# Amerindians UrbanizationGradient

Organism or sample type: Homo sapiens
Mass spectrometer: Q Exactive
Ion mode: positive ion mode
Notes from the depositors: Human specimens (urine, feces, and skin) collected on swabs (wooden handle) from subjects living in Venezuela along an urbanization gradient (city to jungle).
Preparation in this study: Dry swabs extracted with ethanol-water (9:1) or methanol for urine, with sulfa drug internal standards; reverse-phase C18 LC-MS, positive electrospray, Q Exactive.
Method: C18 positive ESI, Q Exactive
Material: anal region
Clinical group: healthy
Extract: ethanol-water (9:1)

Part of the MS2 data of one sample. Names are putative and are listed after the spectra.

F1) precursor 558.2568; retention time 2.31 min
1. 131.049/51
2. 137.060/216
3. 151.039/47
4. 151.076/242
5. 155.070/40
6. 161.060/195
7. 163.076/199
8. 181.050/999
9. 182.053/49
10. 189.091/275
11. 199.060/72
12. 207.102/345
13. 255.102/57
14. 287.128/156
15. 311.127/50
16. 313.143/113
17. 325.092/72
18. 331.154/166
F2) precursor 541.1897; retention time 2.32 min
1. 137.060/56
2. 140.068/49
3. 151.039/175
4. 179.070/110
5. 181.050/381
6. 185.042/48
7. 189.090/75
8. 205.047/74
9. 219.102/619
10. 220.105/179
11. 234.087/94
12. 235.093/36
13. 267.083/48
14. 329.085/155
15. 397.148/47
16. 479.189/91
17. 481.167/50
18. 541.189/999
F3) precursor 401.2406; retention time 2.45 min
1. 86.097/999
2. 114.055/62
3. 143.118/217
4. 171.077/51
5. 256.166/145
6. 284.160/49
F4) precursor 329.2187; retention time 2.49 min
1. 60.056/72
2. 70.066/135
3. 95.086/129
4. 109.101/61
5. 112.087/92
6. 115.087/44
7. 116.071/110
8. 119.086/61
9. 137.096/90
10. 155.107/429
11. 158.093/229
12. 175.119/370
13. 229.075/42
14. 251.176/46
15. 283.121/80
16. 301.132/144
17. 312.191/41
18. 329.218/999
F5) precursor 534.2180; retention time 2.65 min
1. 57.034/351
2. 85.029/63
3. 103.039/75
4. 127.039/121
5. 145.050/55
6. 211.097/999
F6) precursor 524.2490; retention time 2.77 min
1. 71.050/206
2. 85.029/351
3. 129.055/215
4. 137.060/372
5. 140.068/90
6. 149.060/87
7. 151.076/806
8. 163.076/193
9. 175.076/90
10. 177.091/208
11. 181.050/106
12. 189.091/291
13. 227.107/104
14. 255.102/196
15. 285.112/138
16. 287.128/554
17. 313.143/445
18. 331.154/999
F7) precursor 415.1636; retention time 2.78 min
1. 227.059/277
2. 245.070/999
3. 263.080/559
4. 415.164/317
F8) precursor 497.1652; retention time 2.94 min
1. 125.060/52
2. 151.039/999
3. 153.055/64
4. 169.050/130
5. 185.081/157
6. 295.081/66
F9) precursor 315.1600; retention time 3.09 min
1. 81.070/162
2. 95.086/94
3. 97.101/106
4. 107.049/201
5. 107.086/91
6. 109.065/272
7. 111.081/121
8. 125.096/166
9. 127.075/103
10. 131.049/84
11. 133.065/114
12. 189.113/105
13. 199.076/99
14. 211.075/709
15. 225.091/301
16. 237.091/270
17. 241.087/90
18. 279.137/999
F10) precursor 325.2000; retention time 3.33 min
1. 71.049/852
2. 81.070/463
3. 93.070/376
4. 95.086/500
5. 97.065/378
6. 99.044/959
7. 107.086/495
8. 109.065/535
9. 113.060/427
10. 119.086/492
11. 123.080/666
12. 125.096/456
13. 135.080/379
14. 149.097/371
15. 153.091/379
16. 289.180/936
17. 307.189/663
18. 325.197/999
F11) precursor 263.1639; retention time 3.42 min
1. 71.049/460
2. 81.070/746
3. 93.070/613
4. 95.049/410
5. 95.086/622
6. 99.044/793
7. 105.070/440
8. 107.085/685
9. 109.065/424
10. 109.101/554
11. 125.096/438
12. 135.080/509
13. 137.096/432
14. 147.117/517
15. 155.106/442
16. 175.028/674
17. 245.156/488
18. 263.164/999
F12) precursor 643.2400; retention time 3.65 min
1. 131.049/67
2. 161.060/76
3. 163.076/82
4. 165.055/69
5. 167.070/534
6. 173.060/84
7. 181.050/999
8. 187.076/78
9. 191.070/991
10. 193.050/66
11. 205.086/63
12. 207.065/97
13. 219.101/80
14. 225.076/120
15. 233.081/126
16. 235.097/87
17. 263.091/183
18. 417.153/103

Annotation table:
F1 (558.2568): C26H40NO12+; most likely C26H36O12 as [M+NH4]+. No structure assigned.
Peak assignments: 331.154 = C19H23O5+; 325.092 = C15H17O8+; 287.128 = C17H19O4+; 255.102 = C16H15O3+; 207.102 = C12H15O3+; 199.060 = C9H11O5+; 189.091 = C12H13O2+; 181.050 = C9H9O4+; 163.076 = C10H11O2+; 161.060 = C10H9O2+; 155.070 = C8H11O3+; 151.076 = C9H11O2+; 151.039 = C8H7O3+; 137.060 = C8H9O2+; 131.049 = C9H7O+
F2 (541.1897): C23H34NaO13+; most likely C23H34O13 as [M+Na]+. No structure assigned.
Peak assignments: 541.189 = C23H34NaO13+ (precursor); 481.167 = C21H30NaO11+ loss of C2H4O2; 479.189 = C22H32NaO10+ loss of CH2O3; 329.085 = C12H18NaO9+; 267.083 = C11H16NaO6+; 234.087 = C11H15NaO4+•; 219.102 = C13H15O3+; 205.047 = C9H10NaO4+; 185.042 = C6H10NaO5+; 181.050 = C9H9O4+; 179.070 = C10H11O3+; 151.039 = C8H7O3+; 137.060 = C8H9O2+
F3 (401.2406): C18H33N4O6+; most likely C18H32N4O6 as [M+H]+. No structure assigned.
Peak assignments: 284.160 = C13H22N3O4+; 256.166 = C12H22N3O3+; 171.077 = C7H11N2O3+; 143.118 = C7H15N2O+; 114.055 = C5H8NO2+; 86.097 = C5H12N+
F4 (329.2187): C15H29N4O4+; most likely C15H28N4O4 as [M+H]+. No structure assigned. Likely class: Carboxylic acids and derivatives.
Peak assignments: 329.218 = C15H29N4O4+ (precursor); 312.191 = C15H26N3O4+ loss of NH3; 251.176 = C14H23N2O2+ loss of CH6N2O2; 175.119 = C6H15N4O2+; 158.093 = C6H12N3O2+; 155.107 = C9H15O2+; 137.096 = C9H13O+; 119.086 = C9H11+; 116.071 = C5H10NO2+; 115.087 = C5H11N2O+; 112.087 = C5H10N3+; 109.101 = C8H13+; 95.086 = C7H11+; 70.066 = C4H8N+
F5 (534.2180): C23H36NO13+; most likely C23H32O13 as [M+NH4]+. No structure assigned.
Peak assignments: 211.097 = C11H15O4+; 145.050 = C6H9O4+; 127.039 = C6H7O3+; 103.039 = C4H7O3+; 85.029 = C4H5O2+; 57.034 = C3H5O+
F6 (524.2490): Tentative: Icariside E4 (C26H34O10, [M+NH4]+), c1cc(C2Oc3c(OC)cc(CCCO)cc3C2CO)cc(OC)c1OC1OC(C)C(O)C(O)C1O, or a close isomer. Belongs to Phenylpropanoids and polyketides / 2-arylbenzofuran flavonoids.
Peak assignments: 331.154 = C19H23O5+; 313.143 = C19H21O4+; 287.128 = C17H19O4+; 285.112 = C17H17O4+; 255.102 = C16H15O3+; 227.107 = C15H15O2+; 189.091 = C12H13O2+; 181.050 = C9H9O4+; 177.091 = C11H13O2+; 163.076 = C10H11O2+; 151.076 = C9H11O2+; 149.060 = C9H9O2+; 137.060 = C8H9O2+; 129.055 = C6H9O3+; 85.029 = C4H5O2+; 71.050 = C4H7O+
F7 (415.1636): The ion is best explained as C18H20FN8O3+.
Peak assignments: 415.164 = C18H20FN8O3+ (precursor); 245.070 = C9H6FN8+; 227.059 = C13H9NO3+•
F8 (497.1652): The ion is C23H29O12+. Likely class: Tannins.
Peak assignments: 295.081 = C14H15O7+; 185.081 = C9H13O4+; 169.050 = C8H9O4+; 153.055 = C8H9O3+; 151.039 = C8H7O3+; 125.060 = C7H9O2+
F9 (315.1600): Best ion formula, uncertain: C19H23O4+.
Peak assignments: 279.137 = C19H19O2+ loss of 2 H2O; 241.087 = C15H13O3+ loss of C4H10O; 237.091 = C16H13O2+ loss of C3H10O2; 225.091 = C15H13O2+ loss of C4H10O2; 211.075 = C14H11O2+; 199.076 = C13H11O2+; 189.113 = C9H17O4+; 133.065 = C9H9O+; 131.049 = C9H7O+; 127.075 = C7H11O2+; 111.081 = C7H11O+; 109.065 = C7H9O+; 107.086 = C8H11+; 107.049 = C7H7O+; 97.101 = C7H13+; 95.086 = C7H11+; 81.070 = C6H9+
F10 (325.2000): Not annotated.
F11 (263.1639): The ion is C16H23O3+.
Peak assignments: 263.164 = C16H23O3+ (precursor); 155.106 = C9H15O2+; 147.117 = C11H15+; 137.096 = C9H13O+; 135.080 = C9H11O+; 109.101 = C8H13+; 109.065 = C7H9O+; 107.085 = C8H11+; 105.070 = C8H9+; 99.044 = C5H7O2+; 95.086 = C7H11+; 95.049 = C6H7O+; 93.070 = C7H9+; 81.070 = C6H9+; 71.049 = C4H7O+
F12 (643.2400): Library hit: HDPP-syringaresinol; C33H38O13; [M+H]+; COc1cc(C(=O)C(CO)Oc2c(OC)cc(C3OCC4C(c5cc(OC)c(O)c(OC)c5)OCC34)cc2OC)cc(OC)c1O.
Peak assignments: 417.153 = C22H25O8+; 263.091 = C14H15O5+; 235.097 = C13H15O4+; 233.081 = C13H13O4+; 225.076 = C11H13O5+ from *C(CO)C(=O)c1cc(OC)c(O)c(OC)c1; 219.101 = C13H15O3+; 207.065 = C11H11O4+; 205.086 = C12H13O3+; 191.070 = C11H11O3+; 187.076 = C12H11O2+; 181.050 = C9H9O4+ from *C(=O)c1cc(OC)c(O)c(OC)c1; 173.060 = C11H9O2+; 167.070 = C9H11O3+; 165.055 = C9H9O3+; 163.076 = C10H11O2+; 161.060 = C10H9O2+; 131.049 = C9H7O+
